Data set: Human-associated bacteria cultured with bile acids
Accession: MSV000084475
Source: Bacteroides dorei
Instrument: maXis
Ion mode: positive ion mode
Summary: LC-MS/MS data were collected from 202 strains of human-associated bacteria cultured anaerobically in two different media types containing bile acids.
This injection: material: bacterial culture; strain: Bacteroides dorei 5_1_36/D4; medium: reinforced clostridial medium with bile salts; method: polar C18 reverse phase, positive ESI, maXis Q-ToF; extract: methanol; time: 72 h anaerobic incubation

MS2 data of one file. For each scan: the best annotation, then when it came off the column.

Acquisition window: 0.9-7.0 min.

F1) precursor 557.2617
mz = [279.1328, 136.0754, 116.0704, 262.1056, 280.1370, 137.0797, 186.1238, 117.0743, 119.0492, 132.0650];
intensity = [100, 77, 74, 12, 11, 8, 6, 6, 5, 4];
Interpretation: Composition C28H37N4O8+; not identified further. Class: Carboxylic acids and derivatives. Estimated probability 0.99. Retention 1.7 min.
Annotated peaks: m/z 116.0704 C5H10NO2+ | m/z 119.0492 C8H7O+ | m/z 132.0650 C5H10NO3+ | m/z 136.0754 C8H10NO+ | m/z 186.1238 C8H16N3O2+ | m/z 279.1328 C14H19N2O4+

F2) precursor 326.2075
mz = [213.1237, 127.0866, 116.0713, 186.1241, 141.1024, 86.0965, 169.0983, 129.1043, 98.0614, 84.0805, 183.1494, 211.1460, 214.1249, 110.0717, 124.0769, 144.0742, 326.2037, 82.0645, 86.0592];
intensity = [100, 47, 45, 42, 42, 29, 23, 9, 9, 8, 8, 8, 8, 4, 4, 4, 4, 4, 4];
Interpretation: Likely formula C16H27N3O4 ([M+H]+, ion C16H28N3O4+). Estimated probability 0.91. Retention 1.7 min.
Annotated peaks: m/z 82.0645 C5H8N+ | m/z 84.0805 C5H10N+ | m/z 86.0592 C4H8NO+ | m/z 86.0965 C5H12N+ | m/z 110.0717 C5H8N3+ | m/z 116.0713 C5H10NO2+ | m/z 127.0866 C6H11N2O+ | m/z 141.1024 C7H13N2O+ | m/z 183.1494 C10H19N2O+ | m/z 186.1241 C8H16N3O2+ | m/z 213.1237 C10H17N2O3+ | m/z 326.2037 precursor
Structure candidates for C16H27N3O4 [M+H]+, most likely first: Ile-Pro-Pro, CCC(C)C(N)C(=O)N1CCCC1C(=O)N1CCCC1C(=O)O, p=28% | Leu-Pro-Pro, CC(C)CC(N)C(=O)N1CCCC1C(=O)N1CCCC1C(=O)O, p=21% | none of these, p=51%

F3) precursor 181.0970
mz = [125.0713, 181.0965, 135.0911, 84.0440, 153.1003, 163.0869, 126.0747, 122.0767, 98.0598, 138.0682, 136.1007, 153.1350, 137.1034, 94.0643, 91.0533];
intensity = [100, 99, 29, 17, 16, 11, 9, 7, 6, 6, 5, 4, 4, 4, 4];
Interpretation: Composition C9H13N2O2+; not identified further. Estimated probability 0.98. Retention 2.5 min.
Annotated peaks: m/z 84.0440 C4H6NO+ loss of C5H7NO | m/z 91.0533 C7H7+ loss of C2H6N2O2 | m/z 94.0643 C6H8N+ loss of C3H5NO2 | m/z 98.0598 C5H8NO+ loss of C4H5NO | m/z 125.0713 C6H9N2O+ loss of C3H4O | m/z 135.0911 C8H11N2+ loss of CH2O2 | m/z 163.0869 C9H11N2O+ loss of H2O | m/z 181.0965 precursor

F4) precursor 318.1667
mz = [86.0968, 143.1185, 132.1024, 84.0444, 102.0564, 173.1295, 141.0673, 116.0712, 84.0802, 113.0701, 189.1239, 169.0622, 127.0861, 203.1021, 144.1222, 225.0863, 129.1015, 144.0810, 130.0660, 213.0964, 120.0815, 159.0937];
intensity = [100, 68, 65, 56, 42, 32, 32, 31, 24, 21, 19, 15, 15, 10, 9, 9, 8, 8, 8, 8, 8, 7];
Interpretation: Likely formula C13H23N3O6 ([M+H]+, ion C13H24N3O6+). Estimated probability 0.94. Retention 2.1 min.
Annotated peaks: m/z 84.0444 C4H6NO+ | m/z 84.0802 C5H10N+ | m/z 86.0968 C5H12N+ | m/z 113.0701 C5H9N2O+ | m/z 116.0712 C5H10NO2+ | m/z 120.0815 C8H10N+ | m/z 127.0861 C6H11N2O+ | m/z 129.1015 C6H13N2O+ | m/z 130.0660 C9H8N+ | m/z 132.1024 C6H14NO2+ | m/z 143.1185 C7H15N2O+ | m/z 144.0810 C10H10N+ | m/z 189.1239 C8H17N2O3+ | m/z 203.1021 C8H15N2O4+ | m/z 225.0863 C10H13N2O4+ loss of C3H11NO2

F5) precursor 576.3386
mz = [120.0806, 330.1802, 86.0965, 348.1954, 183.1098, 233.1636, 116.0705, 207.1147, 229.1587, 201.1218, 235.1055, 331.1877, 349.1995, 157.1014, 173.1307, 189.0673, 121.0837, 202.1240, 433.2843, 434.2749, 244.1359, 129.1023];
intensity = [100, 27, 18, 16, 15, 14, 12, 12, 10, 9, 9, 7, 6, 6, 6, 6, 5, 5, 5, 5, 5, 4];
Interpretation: Likely formula C29H45N5O7 ([M+H]+, ion C29H46N5O7+). Class: Polypeptides. Estimated probability 0.96. Retention 3.0 min.
Annotated peaks: m/z 86.0965 C5H12N+ | m/z 116.0705 C5H10NO2+ | m/z 120.0806 C8H10N+ | m/z 129.1023 C6H13N2O+ | m/z 157.1014 C12H13+ | m/z 183.1098 C4H15N4O4+ | m/z 229.1587 C16H21O+ | m/z 330.1802 C18H24N3O3+ | m/z 331.1877 C15H27N2O6+ | m/z 433.2843 C28H37N2O2+ | m/z 434.2749 C22H36N5O4+
Structure candidates for C29H45N5O7 [M+H]+, most likely first: CCC(C)C(NC(=O)C(CC(C)C)NC(=O)C(CO)NC(=O)C(N)Cc1ccccc1)C(=O)N1CCCC1C(=O)O (in silico), p=6% | CCC(C)C(NC(=O)C(N)Cc1ccccc1)C(=O)NC(CO)C(=O)NC(C(=O)N1CCCC1C(=O)O)C(C)CC (in silico), p=4% | none of these, p=90%

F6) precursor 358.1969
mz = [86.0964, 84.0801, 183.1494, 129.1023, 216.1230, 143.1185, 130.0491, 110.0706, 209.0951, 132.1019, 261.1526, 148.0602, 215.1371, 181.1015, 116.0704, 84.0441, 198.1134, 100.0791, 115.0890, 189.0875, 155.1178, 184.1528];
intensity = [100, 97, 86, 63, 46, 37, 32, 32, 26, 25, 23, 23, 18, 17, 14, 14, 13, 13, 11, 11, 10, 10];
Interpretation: Likely formula C16H27N3O6 ([M+H]+, ion C16H28N3O6+). Estimated probability 0.73. Retention 1.3 min.
Annotated peaks: m/z 84.0441 C4H6NO+ | m/z 84.0801 C5H10N+ | m/z 86.0964 C5H12N+ | m/z 110.0706 C5H8N3+ | m/z 116.0704 C5H10NO2+ | m/z 129.1023 C6H13N2O+ | m/z 130.0491 C5H8NO3+ | m/z 132.1019 C6H14NO2+ | m/z 143.1185 C7H15N2O+ | m/z 148.0602 C5H10NO4+ | m/z 155.1178 C8H15N2O+ | m/z 181.1015 C14H13+ | m/z 183.1494 C10H19N2O+ | m/z 189.0875 C7H13N2O4+ | m/z 198.1134 C10H16NO3+ | m/z 216.1230 C10H18NO4+
